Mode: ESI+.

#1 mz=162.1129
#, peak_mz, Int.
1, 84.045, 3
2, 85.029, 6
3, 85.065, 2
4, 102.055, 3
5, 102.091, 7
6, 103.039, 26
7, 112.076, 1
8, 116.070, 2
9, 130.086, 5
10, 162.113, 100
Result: The ion is C7H16NO3+. Likely class: Organonitrogen compounds. RT 38 s.
Annotated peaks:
  162.113: C7H16NO3+ precursor
  130.086: C6H12NO2+ (CH4O lost)
  116.070: C5H10NO2+ (C2H6O lost)
  112.076: C6H10NO+ (CH6O2 lost)
  103.039: C4H7O3+ (C3H9N lost)
  102.091: C5H12NO+ (C2H4O2 lost)
  102.055: C4H8NO2+ (C3H8O lost)
  85.065: C5H9O+ (C2H7NO2 lost)
  85.029: C4H5O2+ (C3H11NO lost)
  84.045: C4H6NO+ (C3H10O2 lost)

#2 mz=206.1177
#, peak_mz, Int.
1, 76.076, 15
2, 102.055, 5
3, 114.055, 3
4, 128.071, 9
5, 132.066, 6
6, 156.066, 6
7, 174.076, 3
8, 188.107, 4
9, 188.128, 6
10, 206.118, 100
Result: The ion is C12H16NO2+. RT 81 s.
Annotated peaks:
  206.118: C12H16NO2+ precursor
  188.107: C12H14NO+ (H2O lost)
  128.071: C6H10NO2+ (C6H6 lost)
  114.055: C5H8NO2+ (C7H8 lost)
  102.055: C4H8NO2+
  76.076: C3H10NO+

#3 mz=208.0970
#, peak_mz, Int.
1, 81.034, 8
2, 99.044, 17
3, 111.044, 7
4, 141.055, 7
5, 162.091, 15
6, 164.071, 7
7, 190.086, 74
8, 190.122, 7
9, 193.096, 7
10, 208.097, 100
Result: Ion C11H14NO3+, likely [M+H]+ of C11H13NO3; structure open. RT 114 s.
Annotated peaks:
  208.097: C11H14NO3+ precursor
  190.086: C11H12NO2+ (H2O lost)
  164.071: C9H10NO2+ (C2H4O lost)
  162.091: C10H12NO+ (CH2O2 lost)
  141.055: C7H9O3+ (C4H5N lost)
  111.044: C6H7O2+ (C5H7NO lost)
  99.044: C5H7O2+
  81.034: C5H5O+

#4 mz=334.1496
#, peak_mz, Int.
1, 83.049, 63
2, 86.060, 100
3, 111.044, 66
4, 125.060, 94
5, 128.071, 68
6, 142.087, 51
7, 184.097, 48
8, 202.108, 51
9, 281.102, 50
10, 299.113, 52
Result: The ion is C14H24NO8+. RT 168 s.
Annotated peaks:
  299.113: C14H19O7+ (H2O + NH3 lost)
  281.102: C14H17O6+ (2 H2O + NH3 lost)
  202.108: C9H16NO4+
  184.097: C9H14NO3+
  125.060: C7H9O2+
  111.044: C6H7O2+
  83.049: C5H7O+

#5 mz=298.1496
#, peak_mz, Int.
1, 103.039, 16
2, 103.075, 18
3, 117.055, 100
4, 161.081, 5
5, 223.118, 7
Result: The ion is C11H24NO8+. Likely class: Carboxylic acids and derivatives. RT 212 s.
Annotated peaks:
  223.118: C9H19O6+ (C2H5NO2 lost)
  161.081: C7H13O4+
  117.055: C5H9O3+
  103.075: C5H11O2+
  103.039: C4H7O3+

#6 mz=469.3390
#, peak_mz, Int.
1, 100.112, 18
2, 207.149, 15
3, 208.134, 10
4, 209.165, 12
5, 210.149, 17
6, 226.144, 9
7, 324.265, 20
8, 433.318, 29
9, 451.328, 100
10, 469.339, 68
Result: Ion C24H45N4O5+, likely [M+H]+ of C24H44N4O5; structure open. RT 234 s.
Annotated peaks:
  469.339: C24H45N4O5+ precursor
  451.328: C24H43N4O4+ (H2O lost)
  433.318: C24H41N4O3+ (2 H2O lost)
  324.265: C18H34N3O2+
  226.144: C12H20NO3+
  210.149: C12H20NO2+
  209.165: C12H21N2O+
  208.134: C12H18NO2+
  207.149: C12H19N2O+
  100.112: C6H14N+

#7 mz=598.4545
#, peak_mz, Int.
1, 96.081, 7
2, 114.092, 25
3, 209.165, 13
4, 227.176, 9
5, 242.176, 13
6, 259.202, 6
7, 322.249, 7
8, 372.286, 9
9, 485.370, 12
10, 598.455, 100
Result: Ion C31H60N5O6+, likely [M+H]+ of C31H59N5O6; structure open. RT 299 s.
Structure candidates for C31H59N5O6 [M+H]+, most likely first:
  COC(=O)CCCCCNC(=O)CCCCCNC(=O)CCCCCNC(=O)CCCCCNC(=O)CCCCCN (in silico): 0.18
  not listed: 0.82
Annotated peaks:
  598.455: C31H60N5O6+ precursor
  485.370: C25H49N4O5+
  372.286: C19H38N3O4+
  322.249: C18H32N3O2+
  259.202: C13H27N2O3+
  242.176: C13H24NO3+
  227.176: C12H23N2O2+
  209.165: C12H21N2O+
  114.092: C6H12NO+
  96.081: C6H10N+

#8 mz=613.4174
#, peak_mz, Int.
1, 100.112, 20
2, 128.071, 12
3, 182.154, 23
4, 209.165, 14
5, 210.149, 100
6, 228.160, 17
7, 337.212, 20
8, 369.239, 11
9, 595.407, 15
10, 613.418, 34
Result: Ion C31H57N4O8+, likely [M+H]+ of C31H56N4O8; structure open. RT 359 s.
Annotated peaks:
  613.418: C31H57N4O8+ precursor
  595.407: C31H55N4O7+ (H2O lost)
  369.239: C19H33N2O5+
  337.212: C18H29N2O4+
  228.160: C12H22NO3+
  210.149: C12H20NO2+
  209.165: C12H21N2O+
  182.154: C11H20NO+
  128.071: C6H10NO2+
  100.112: C6H14N+

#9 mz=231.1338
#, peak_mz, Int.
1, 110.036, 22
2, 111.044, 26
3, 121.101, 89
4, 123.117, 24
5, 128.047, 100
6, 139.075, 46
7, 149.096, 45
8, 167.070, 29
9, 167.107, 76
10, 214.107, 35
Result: Ion C10H19N2O4+, likely [M+NH4]+ of C10H15NO4; structure open. RT 383 s.
Annotated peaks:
  214.107: C10H16NO4+ (NH3 lost)
  167.070: C9H11O3+ (CH8N2O lost)
  139.075: C8H11O2+ (C2H8N2O2 lost)
  123.117: C9H15+
  121.101: C9H13+
  111.044: C6H7O2+
  110.036: C6H6O2+•

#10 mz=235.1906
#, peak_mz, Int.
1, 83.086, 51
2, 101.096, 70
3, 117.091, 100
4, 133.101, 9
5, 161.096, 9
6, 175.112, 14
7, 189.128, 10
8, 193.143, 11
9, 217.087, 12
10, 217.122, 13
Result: Ion C12H27O4+, likely [M+H]+ of C12H26O4; structure open. RT 395 s.
Annotated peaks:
  193.143: C9H21O4+ (C3H6 lost)
  133.101: C10H13+
  117.091: C6H13O2+
  101.096: C6H13O+
  83.086: C6H11+

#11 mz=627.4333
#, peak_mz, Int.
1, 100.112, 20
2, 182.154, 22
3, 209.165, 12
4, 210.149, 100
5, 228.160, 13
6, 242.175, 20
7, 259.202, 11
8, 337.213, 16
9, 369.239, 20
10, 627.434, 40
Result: Ion C32H59N4O8+, likely [M+H]+ of C32H58N4O8; structure open. RT 403 s.
Annotated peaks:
  627.434: C32H59N4O8+ precursor
  369.239: C19H33N2O5+
  337.213: C18H29N2O4+
  259.202: C13H27N2O3+
  242.175: C13H24NO3+
  228.160: C12H22NO3+
  210.149: C12H20NO2+
  209.165: C12H21N2O+
  182.154: C11H20NO+
  100.112: C6H14N+

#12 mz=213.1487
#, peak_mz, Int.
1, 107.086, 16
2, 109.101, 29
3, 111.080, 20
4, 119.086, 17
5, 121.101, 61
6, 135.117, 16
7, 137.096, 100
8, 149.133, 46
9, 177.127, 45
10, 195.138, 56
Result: Level 3: related to the [M+H]+ ion of Loliolide, CC1(C)CC(O)CC2(C)OC(=O)C=C12, with +CH4 (+16.0313 Da). Likely C12H20O3, observed as [M+H]+. The link is tentative. RT 412 s.
Annotated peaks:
  195.138: C12H19O2+ (H2O lost)
  177.127: C12H17O+ (2 H2O lost)
  149.133: C11H17+ (CH2O2 + H2O lost)
  137.096: C9H13O+ (C3H8O2 lost)
  135.117: C10H15+ (C2H6O3 lost)
  121.101: C9H13+ (C3H8O3 lost)
  119.086: C9H11+ (C3H10O3 lost)
  111.080: C7H11O+
  109.101: C8H13+
  107.086: C8H11+

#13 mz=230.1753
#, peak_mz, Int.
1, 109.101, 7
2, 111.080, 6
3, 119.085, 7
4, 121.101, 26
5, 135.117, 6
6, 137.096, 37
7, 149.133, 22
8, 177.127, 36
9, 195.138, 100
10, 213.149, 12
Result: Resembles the [M+NH4]+ spectrum of 2-((1S)-1-Hydroxypentyl)-4-methoxy-2,3-dihydropyran-6-one (CCCCC(O)C1CC(OC)=CC(=O)O1, m/z 232.1543); the precursor differs by +CH2 -O. So [M+NH4]+ of C12H20O3. Treat the relationship as a lead only. RT 416 s.
Annotated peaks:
  213.149: C12H21O3+ (NH3 lost)
  195.138: C12H19O2+ (H2O + NH3 lost)
  177.127: C12H17O+ (2 H2O + NH3 lost)
  149.133: C11H17+ (CH7NO3 lost)
  137.096: C9H13O+ (C3H11NO2 lost)
  135.117: C10H15+ (C2H9NO3 lost)
  121.101: C9H13+
  119.085: C9H11+
  111.080: C7H11O+
  109.101: C8H13+

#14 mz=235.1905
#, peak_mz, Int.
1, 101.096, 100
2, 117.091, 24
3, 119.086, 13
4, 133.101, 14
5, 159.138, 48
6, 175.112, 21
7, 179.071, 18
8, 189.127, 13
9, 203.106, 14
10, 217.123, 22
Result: Ion C12H27O4+, likely [M+H]+ of C12H26O4; structure open. RT 419 s.
Annotated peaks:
  159.138: C9H19O2+ (C3H8O2 lost)
  133.101: C10H13+
  119.086: C9H11+
  117.091: C6H13O2+
  101.096: C6H13O+

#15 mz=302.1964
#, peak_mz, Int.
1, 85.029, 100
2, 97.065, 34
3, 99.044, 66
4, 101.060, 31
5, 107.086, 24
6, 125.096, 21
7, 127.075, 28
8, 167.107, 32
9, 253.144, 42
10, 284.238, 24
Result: Lipid: CAR 8:1;O (C15H27NO5, [M+H]+). RT 464 s.
Annotated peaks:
  253.144: C14H21O4+ (CH7NO lost)
  167.107: C10H15O2+
  127.075: C7H11O2+
  125.096: C8H13O+
  107.086: C8H11+
  101.060: C5H9O2+
  99.044: C5H7O2+
  97.065: C6H9O+
  85.029: C4H5O2+

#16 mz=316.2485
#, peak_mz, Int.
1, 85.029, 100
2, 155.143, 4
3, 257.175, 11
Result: [M+H]+ of CAR 10:0, C17H33NO4 (rule-based lipid annotation). RT 474 s.
Annotated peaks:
  257.175: C14H25O4+ (C3H9N lost)
  155.143: C10H19O+
  85.029: C4H5O2+

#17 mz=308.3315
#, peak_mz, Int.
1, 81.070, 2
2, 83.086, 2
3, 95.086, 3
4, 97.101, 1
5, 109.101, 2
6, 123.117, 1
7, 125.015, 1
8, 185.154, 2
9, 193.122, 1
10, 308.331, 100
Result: The ion is C21H42N+. RT 585 s.
Annotated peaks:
  308.331: C21H42N+ precursor
  123.117: C9H15+
  109.101: C8H13+
  97.101: C7H13+
  95.086: C7H11+
  83.086: C6H11+
  81.070: C6H9+

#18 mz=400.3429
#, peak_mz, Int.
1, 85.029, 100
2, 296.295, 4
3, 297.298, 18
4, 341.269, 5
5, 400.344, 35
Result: The ion is C23H46NO4+. Likely class: Fatty Acyls. RT 608 s.
Annotated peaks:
  400.344: C23H46NO4+ precursor
  341.269: C20H37O4+ (C3H9N lost)
  296.295: C19H38NO+
  85.029: C4H5O2+

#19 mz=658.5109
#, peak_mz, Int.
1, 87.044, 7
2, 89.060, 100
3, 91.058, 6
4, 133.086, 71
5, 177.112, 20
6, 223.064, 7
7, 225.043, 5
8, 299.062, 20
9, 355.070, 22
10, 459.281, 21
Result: Ion C33H72NO11+, likely [M+NH4]+ of C33H68O11; structure open. Likely class: Organooxygen compounds. RT 665 s.
Annotated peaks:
  459.281: C20H43O11+
  177.112: C8H17O4+
  133.086: C6H13O3+
  89.060: C4H9O2+
  87.044: C4H7O2+

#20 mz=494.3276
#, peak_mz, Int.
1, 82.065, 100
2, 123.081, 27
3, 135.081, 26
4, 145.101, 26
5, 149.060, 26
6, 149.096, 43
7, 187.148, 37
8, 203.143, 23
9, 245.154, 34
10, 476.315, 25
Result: Tentative composition C31H44NO4+. RT 674 s.
Annotated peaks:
  476.315: C31H42NO3+ (H2O lost)
  245.154: C16H21O2+
  203.143: C14H19O+
  187.148: C14H19+
  149.096: C10H13O+
  149.060: C9H9O2+
  145.101: C11H13+
  135.081: C9H11O+
  123.081: C8H11O+
  82.065: C5H8N+

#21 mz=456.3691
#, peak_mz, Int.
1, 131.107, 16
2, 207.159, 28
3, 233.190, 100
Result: Tentative composition C26H50NO5+. RT 688 s.
Annotated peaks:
  233.190: C16H25O+
  207.159: C10H23O4+
  131.107: C7H15O2+

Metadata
Source given for the study: environmental samples
MS platform: Q Exactive
Study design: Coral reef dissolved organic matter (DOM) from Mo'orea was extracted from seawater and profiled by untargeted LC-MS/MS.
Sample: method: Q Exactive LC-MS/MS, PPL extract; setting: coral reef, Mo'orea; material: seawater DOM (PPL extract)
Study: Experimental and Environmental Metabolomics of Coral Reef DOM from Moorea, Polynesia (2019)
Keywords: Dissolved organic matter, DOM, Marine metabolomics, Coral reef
